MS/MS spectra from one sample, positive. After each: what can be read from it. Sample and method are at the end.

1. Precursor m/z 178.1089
95.0605[0.307] C5H7N2+ (C3H5N3 lost)|96.0557[0.246] C4H6N3+ (C4H6N2 lost)|110.0714[0.236] C5H8N3+ (C3H4N2 lost)|119.0492[0.052]|120.0558[0.182] C6H6N3+ (C2H6N2 lost)|121.0634[0.058]|122.0714[0.064] C6H8N3+ (C2H4N2 lost)|124.0871[0.053] C6H10N3+ (C2H2N2 lost)|136.0871[0.286] C7H10N3+ (CH2N2 lost)|137.0823[1.000] C6H9N4+ (C2H3N lost)|151.0977[0.059] C7H11N4+ (HCN lost)|154.0974[0.052]|161.0824[0.954] C8H9N4+ (NH3 lost)|178.1090[0.737] precursor
What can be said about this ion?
Ion formula C8H12N5+; adduct and structure open. RT 6.4 min.

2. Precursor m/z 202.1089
79.0294[0.082] C4H3N2+ (C6H9N3 lost)|93.0447[0.078] C5H5N2+ (C5H7N3 lost)|120.0556[0.194] C6H6N3+ (C4H6N2 lost)|121.0634[0.072]|128.1435[0.105]|129.1469[0.139]|134.0711[0.087] C7H8N3+ (C3H4N2 lost)|136.0868[0.030]|161.0823[1.000] C8H9N4+ (C2H3N lost)|162.0900[0.047]|167.1068[0.039]|175.0978[0.049] C9H11N4+ (HCN lost)|179.0929[0.249]|202.1087[0.580] precursor
What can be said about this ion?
Ion formula C10H12N5+; adduct and structure open. RT 6.4 min.

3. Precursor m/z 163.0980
81.0450[0.394] C4H5N2+ (C4H6N2 lost)|82.0528[0.448]|95.0604[0.102] C5H7N2+ (C3H4N2 lost)|97.0762[0.090] C5H9N2+ (C3H2N2 lost)|98.0715[0.025]|110.0713[0.032]|120.0559[0.023]|121.0760[0.045] C7H9N2+ (CH2N2 lost)|122.0714[0.962] C6H8N3+ (C2H3N lost)|123.0792[0.436] C6H9N3+•|136.0871[0.245] C7H10N3+ (HCN lost)|140.0820[0.258]|146.0713[0.037]|163.0980[1.000] precursor
What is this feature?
Ion formula C8H11N4+; adduct and structure open. RT 6.5 min.

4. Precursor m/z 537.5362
281.2955[0.288] C18H37N2+|282.2795[1.000] C18H36NO+|299.3062[0.244] C18H39N2O+|316.9483[0.021]|537.5351[0.097] precursor
Which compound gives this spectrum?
Ion formula C34H69N2O2+; adduct and structure open. Likely class: Fatty Acyls. RT 6.4 min.

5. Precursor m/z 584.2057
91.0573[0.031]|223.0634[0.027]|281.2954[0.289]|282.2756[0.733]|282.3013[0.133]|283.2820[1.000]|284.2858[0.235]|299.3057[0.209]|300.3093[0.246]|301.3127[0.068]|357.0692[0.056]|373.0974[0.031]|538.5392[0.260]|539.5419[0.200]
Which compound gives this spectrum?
No confident match or formula. RT 6.5 min.

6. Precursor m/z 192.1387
100.0759[0.055] C5H10NO+ (C7H8 lost)|109.0763[0.066]|110.0716[0.112]|111.0792[0.059]|112.0871[0.073]|119.0494[1.000] C8H7O+ (C4H11N lost)|134.0714[0.064]|136.0871[0.035]|149.0821[0.076]|150.1029[0.073]|151.0982[0.130]|152.1057[0.037]|175.0984[0.115]|192.1387[0.840] precursor
Annotation?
Ion formula C12H18NO+; adduct and structure open. Likely class: Benzene and substituted derivatives. RT 6.4 min.

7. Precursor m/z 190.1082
80.0497[0.124] C5H6N+ (C4H6N4 lost)|81.0449[0.049] C4H5N2+ (C5H7N3 lost)|107.0603[0.053] C6H7N2+ (C3H5N3 lost)|108.0559[0.134] C5H6N3+ (C4H6N2 lost)|110.0712[0.065] C5H8N3+ (C4H4N2 lost)|122.0714[0.137] C6H8N3+ (C3H4N2 lost)|124.0868[0.091] C6H10N3+ (C3H2N2 lost)|132.0556[0.086] C7H6N3+ (C2H6N2 lost)|148.0870[0.143] C8H10N3+ (CH2N2 lost)|149.0822[1.000] C7H9N4+ (C2H3N lost)|150.0902[0.144] C7H10N4+•|163.0974[0.082] C8H11N4+ (HCN lost)|173.0823[0.303] C9H9N4+ (NH3 lost)|190.1088[0.517] precursor
What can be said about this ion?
Ion formula C9H12N5+; adduct and structure open. RT 6.4 min.

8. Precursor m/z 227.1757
83.0857[0.043] C6H11+ (C6H12N2O2 lost)|90.9767[0.281]|100.1122[1.000] C6H14N+ (C6H9NO2 lost)|139.0864[0.022]|158.9648[0.031]|186.0775[0.024]|209.1652[0.299] C12H21N2O+ (H2O lost)|227.1757[0.627] precursor
What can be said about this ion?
Ion formula C12H23N2O2+; adduct and structure open. RT 6.4 min.

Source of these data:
Acquired on: Q Exactive
Study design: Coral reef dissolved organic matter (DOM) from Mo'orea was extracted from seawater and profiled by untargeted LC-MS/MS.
Run type: blank
Method: Q Exactive LC-MS/MS, PPL extract
Data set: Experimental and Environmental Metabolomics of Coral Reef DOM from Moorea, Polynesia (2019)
